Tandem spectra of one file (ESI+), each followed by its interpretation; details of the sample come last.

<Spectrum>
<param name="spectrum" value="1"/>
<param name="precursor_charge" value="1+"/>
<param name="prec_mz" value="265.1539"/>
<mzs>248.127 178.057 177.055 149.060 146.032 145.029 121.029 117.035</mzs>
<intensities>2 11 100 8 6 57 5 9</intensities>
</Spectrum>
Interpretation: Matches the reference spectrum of Feruloylputrescine. Formula C14H20N2O3, ion [M+H]+, structure C(CN)CCNC(=O)C=Cc1ccc(O)c(OC)c1. (Cinnamic acids and derivatives). RT = 1.2 min.
Fragment ions: 177.055 C10H9O3+ feruloyl acylium; 149.060 C9H9O2+; 145.029 C9H5O2+

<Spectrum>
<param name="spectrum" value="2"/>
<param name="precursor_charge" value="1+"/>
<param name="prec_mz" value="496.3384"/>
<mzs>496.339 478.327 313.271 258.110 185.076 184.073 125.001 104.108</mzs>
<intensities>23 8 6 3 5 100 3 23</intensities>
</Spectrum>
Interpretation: LPC 16:0, C24H50NO7P, [M+H]+; lysophosphatidylcholine by its class-specific fragments. RT = 5.8 min.
Fragment ions: 496.339 C24H51NO7P+ precursor; 478.327 C24H49NO6P+ (H2O lost); 184.073 C5H15NO4P+

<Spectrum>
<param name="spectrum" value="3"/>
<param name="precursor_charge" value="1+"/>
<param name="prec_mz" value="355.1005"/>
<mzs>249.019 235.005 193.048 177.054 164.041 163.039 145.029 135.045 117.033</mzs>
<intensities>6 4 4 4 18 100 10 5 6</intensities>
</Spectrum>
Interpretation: Chlorogenic Acid, C16H18O9, [M+H]+, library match (level 2). SMILES C(=CC(=O)OC1CC(O)(C(=O)O)CC(O)C1O)c1ccc(O)c(O)c1 The isomer Cryptochlorogenic acid (O=C(C=Cc1ccc(O)c(O)c1)OC1C(O)CC(O)(C(=O)O)CC1O) fits about as well. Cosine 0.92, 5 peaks. RT = 1.9 min.
Fragment ions: 163.039 C9H7O3+; 145.029 C9H5O2+; 135.045 C8H7O2+; 117.033 C8H5O+

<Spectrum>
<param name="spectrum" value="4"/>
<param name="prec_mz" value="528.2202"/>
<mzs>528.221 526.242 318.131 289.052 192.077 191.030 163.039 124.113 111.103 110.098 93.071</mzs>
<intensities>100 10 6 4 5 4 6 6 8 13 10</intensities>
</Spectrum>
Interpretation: Unknown. RT = 3.2 min

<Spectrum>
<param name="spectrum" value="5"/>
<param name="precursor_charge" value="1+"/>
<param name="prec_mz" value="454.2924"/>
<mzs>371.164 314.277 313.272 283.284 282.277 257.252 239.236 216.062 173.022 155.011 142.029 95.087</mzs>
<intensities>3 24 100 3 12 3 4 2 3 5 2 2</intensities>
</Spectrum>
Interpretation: Lipid: LPE 16:0 (C21H44NO7P, [M+H]+). RT = 5.7 min.
Fragment ions: 313.272 C19H37O3+; 155.011 C3H8O5P+

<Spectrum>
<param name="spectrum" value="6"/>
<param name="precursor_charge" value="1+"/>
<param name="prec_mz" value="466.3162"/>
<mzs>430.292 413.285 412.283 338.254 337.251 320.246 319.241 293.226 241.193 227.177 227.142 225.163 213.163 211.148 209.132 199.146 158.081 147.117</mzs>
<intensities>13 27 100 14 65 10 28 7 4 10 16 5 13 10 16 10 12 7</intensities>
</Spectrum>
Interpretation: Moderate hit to glycocholic acid, CC(CCC(=O)NCC(=O)O)C1CCC2C3C(O)CC4CC(O)CCC4(C)C3CC(O)C12C; C26H43NO6 as [M+H]+. The formula is firmer than the structure. RT = 4.2 min.
Fragment ions: 412.283 C26H38NO3+ (3 H2O lost); 337.251 C24H33O+; 319.241 C24H31+; 225.163 C17H21+; 213.163 C16H21+; 211.148 C16H19+; 209.132 C16H17+; 158.081 C7H12NO3+

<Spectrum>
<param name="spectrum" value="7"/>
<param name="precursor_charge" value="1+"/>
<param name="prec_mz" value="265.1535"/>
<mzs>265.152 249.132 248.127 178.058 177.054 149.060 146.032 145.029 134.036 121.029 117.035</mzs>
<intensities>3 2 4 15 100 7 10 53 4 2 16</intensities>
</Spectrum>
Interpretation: Level 2: Feruloylputrescine | C14H20N2O3 | [M+H]+ | COc1cc(C=CC(=O)NCCCCN)ccc1O. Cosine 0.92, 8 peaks. RT = 0.5 min.
Fragment ions: 265.152 C14H21N2O3+ precursor; 248.127 C14H18NO3+ (NH3 lost); 177.054 C10H9O3+ feruloyl acylium; 149.060 C9H9O2+; 145.029 C9H5O2+; 117.035 C8H5O+

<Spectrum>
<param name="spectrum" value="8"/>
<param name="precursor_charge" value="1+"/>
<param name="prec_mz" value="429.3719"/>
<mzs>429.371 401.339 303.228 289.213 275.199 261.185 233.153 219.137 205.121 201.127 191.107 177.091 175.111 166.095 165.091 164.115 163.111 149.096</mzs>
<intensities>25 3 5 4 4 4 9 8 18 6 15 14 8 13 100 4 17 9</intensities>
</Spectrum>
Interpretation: The ion is C29H49O2+. Likely class: Prenol lipids. RT = 9.2 min.
Fragment ions: 429.371 C29H49O2+ precursor; 233.153 C15H21O2+; 219.137 C14H19O2+; 205.121 C13H17O2+; 201.127 C14H17O+; 191.107 C12H15O2+; 177.091 C11H13O2+; 175.111 C12H15O+; 165.091 C10H13O2+; 163.111 C11H15O+; 149.096 C10H13O+

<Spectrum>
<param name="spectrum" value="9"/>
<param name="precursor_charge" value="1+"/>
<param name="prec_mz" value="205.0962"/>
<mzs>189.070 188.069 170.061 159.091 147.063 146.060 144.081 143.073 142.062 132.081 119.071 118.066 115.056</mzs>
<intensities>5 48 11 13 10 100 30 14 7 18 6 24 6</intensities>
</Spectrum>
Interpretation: [M+H]+, C11H12N2O2, NC(Cc1c[nH]c2ccccc12)C(=O)O, Tryptophan [level 2]. (Indoles and derivatives). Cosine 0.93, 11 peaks. RT = 0.9 min.
Fragment ions: 159.091 C10H11N2+ tryptophan immonium; 146.060 C9H8NO+ (C2H5NO lost); 144.081 C10H10N+ (CH3NO2 lost); 143.073 C10H9N+•; 132.081 C9H10N+ (C2H3NO2 lost)

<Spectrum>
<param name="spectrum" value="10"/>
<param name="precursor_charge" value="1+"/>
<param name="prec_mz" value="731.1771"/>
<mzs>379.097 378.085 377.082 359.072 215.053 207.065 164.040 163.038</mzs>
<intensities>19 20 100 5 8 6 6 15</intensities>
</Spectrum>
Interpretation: The ion is C32H36NaO18+. RT = 2.1 min.
Fragment ions: 379.097 C25H15O4+; 215.053 C7H12NaO6+; 207.065 C11H11O4+

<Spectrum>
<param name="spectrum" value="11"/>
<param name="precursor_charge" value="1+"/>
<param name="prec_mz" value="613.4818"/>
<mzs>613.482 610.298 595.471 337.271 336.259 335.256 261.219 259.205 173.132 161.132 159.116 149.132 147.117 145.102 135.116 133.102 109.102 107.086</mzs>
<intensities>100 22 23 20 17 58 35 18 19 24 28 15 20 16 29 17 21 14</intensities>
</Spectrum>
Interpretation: C39H65O5+; most likely C39H64O5 as [M+H]+. No structure assigned. Likely class: Glycerolipids. RT = 8.3 min.
Fragment ions: 613.482 C39H65O5+ precursor; 595.471 C39H63O4+ (H2O lost); 335.256 C21H35O3+; 259.205 C18H27O+; 173.132 C13H17+; 161.132 C12H17+; 149.132 C11H17+; 147.117 C11H15+; 145.102 C11H13+; 135.116 C10H15+; 109.102 C8H13+; 107.086 C8H11+

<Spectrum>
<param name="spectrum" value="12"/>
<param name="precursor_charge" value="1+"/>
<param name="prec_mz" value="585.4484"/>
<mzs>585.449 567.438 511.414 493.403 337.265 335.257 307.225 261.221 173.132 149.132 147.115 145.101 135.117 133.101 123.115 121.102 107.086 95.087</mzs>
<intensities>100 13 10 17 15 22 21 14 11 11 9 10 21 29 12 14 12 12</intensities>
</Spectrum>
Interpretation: Tentative composition C37H61O5+. RT = 8.4 min.
Fragment ions: 585.449 C37H61O5+ precursor; 567.438 C37H59O4+ (H2O lost); 511.414 C34H55O3+ (C3H6O2 lost); 493.403 C34H53O2+ (C3H8O3 lost); 335.257 C21H35O3+; 261.221 C18H29O+; 173.132 C13H17+; 149.132 C11H17+; 145.101 C11H13+; 135.117 C10H15+; 133.101 C10H13+; 121.102 C9H13+; 107.086 C8H11+

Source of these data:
Organism or sample type: Capsicum annuum
MS platform: maXis
Method: maXis QTOF, C18, positive mode
Material: stem
Title: 3D Nightshade MaXis
Accession: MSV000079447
